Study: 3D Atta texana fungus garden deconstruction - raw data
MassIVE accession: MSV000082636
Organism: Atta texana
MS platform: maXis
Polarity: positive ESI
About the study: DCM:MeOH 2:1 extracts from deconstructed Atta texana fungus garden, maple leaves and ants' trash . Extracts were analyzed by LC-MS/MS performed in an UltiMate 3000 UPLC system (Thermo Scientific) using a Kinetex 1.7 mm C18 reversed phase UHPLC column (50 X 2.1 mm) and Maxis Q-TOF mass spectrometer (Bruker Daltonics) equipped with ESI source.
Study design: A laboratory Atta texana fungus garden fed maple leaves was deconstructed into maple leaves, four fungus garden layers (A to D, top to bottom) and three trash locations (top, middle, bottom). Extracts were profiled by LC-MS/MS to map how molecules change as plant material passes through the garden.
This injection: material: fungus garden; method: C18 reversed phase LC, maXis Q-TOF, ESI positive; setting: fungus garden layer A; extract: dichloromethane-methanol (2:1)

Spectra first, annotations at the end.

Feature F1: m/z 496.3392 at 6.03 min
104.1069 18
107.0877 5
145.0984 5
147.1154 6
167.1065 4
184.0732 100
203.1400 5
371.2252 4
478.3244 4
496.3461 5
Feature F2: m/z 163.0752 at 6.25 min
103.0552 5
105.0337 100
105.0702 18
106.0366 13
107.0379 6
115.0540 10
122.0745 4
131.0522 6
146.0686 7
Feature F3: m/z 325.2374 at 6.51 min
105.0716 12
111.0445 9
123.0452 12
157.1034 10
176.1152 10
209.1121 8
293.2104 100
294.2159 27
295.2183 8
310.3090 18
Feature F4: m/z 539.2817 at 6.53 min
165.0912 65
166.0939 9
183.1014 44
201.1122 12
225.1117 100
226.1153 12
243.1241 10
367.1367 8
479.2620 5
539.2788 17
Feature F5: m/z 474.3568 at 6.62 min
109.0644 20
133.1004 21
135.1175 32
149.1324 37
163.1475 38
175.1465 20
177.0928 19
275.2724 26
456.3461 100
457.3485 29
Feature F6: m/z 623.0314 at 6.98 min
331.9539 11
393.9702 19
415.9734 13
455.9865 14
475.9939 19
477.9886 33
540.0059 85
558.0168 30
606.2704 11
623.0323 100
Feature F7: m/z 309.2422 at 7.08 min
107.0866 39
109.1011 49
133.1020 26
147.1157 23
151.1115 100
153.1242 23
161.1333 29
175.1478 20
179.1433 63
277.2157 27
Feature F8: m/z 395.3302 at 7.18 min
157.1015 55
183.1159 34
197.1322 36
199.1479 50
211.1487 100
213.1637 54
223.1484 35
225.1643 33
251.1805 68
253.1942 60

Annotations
F1 (496.3392): LPC 16:0, C24H50NO7P, [M+H]+; lysophosphatidylcholine by its class-specific fragments. The spectrum gives chain length, not branching or attachment site.
F2 (163.0752): C10H11O2+; most likely C10H10O2 as [M+H]+. No structure assigned.
Chance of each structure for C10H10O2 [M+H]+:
Benzoylacetone, CC(=O)CC(=O)c1ccccc1: 0.44
2,5-dimethoxybicyclo[4.2.0]octa-1,3,5,7-tetraene, COc1ccc(OC)c2c1C=C2: 0.17
[6-(2-methoxyethenyl)cyclohexa-2,4-dien-1-ylidene]methanone, COC=CC1C=CC=CC1=C=O: 0.09
Allyl benzoate, C=CCOC(=O)c1ccccc1: 0.04
none of these: 0.26
F3 (325.2374): Composition C19H33O4+; not identified further.
F4 (539.2817): C26H44NaO10+; most likely C26H44O10 as [M+Na]+. No structure assigned. Likely class: Carboxylic acids and derivatives.
F5 (474.3568): Composition C29H48NO4+; not identified further.
F6 (623.0314): No annotation.
F7 (309.2422): Composition C19H33O3+; not identified further.
F8 (395.3302): Composition C28H43O+; not identified further.
Chance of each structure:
Cerevisterol, CC(C)C(C)C=CC(C)C1CCC2C3=CC(O)C4(O)CC(O)CCC4(C)C3CCC21C as [M+H-2H2O]+: 0.16
ergosta-5,7,22,24(28)-tetraen-3beta-ol, C=C(C=CC(C)C1CCC2C3=CC=C4CC(O)CCC4(C)C3CCC21C)C(C)C as [M+H]+: 0.14
2beta,3beta,12alpha-trihydroxyergosta-7,22-diene, CC(C)C(C)C=CC(C)C1CCC2C3=CCC4CC(O)C(O)CC4(C)C3CC(O)C21C as [M+H-2H2O]+: 0.06
none of these: 0.64
